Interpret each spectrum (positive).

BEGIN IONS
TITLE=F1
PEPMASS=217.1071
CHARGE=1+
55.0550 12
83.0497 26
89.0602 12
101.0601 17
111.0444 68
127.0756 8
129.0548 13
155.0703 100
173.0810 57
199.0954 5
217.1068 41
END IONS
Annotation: Likely formula C10H16O5 ([M+H]+, ion C10H17O5+). RT = 3.8 min.
Ranked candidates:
Lactone G (AA-DEG), O=C1CCCCC(=O)OCCOCCO1 as [M+H]+ (0.30)
bis(2-hydroxyethyl) hexanedioate, O=C(CCCCC(=O)OCCO)OCCO as [M+H-H2O]+ (0.14)
not listed (0.56)
Annotated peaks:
m/z 55.0550 C4H7+
m/z 83.0497 C5H7O+
m/z 89.0602 C4H9O2+
m/z 101.0601 C5H9O2+
m/z 111.0444 C6H7O2+
m/z 127.0756 C7H11O2+
m/z 129.0548 C6H9O3+
m/z 155.0703 C8H11O3+
m/z 173.0810 C8H13O4+
m/z 217.1068 C10H17O5+ (precursor)

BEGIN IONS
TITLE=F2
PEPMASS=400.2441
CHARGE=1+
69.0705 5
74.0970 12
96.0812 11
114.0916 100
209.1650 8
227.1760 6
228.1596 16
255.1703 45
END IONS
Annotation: Composition C19H34N3O6+; not identified further. Another ion of the same compound would help confirm this. RT = 3.8 min.
Annotated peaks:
m/z 69.0705 C5H9+
m/z 74.0970 C4H12N+
m/z 96.0812 C6H10N+
m/z 114.0916 C6H12NO+
m/z 209.1650 C12H21N2O+
m/z 227.1760 C12H23N2O2+
m/z 228.1596 C12H22NO3+
m/z 255.1703 C13H23N2O3+

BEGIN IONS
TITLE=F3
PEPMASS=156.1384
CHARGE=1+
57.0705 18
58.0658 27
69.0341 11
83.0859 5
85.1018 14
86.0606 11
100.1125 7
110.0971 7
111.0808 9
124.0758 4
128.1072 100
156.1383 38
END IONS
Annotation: Composition C9H18NO+; not identified further. RT = 3.8 min.
Annotated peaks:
m/z 57.0705 C4H9+
m/z 58.0658 C3H8N+
m/z 69.0341 C4H5O+
m/z 83.0859 C6H11+
m/z 85.1018 C6H13+
m/z 86.0606 C4H8NO+
m/z 100.1125 C6H14N+
m/z 110.0971 C7H12N+
m/z 111.0808 C7H11O+
m/z 128.1072 C7H14NO+
m/z 156.1383 C9H18NO+ (precursor)

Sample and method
Source given for the study: environmental samples
Mass spectrometer: Q Exactive HF
Preparation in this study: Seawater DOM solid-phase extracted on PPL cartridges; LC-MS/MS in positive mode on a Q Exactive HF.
This injection: method: LC-MS/MS positive mode, Q Exactive HF; setting: ocean cast 12; material: seawater dissolved organic matter; extract: PPL solid-phase extraction
Study: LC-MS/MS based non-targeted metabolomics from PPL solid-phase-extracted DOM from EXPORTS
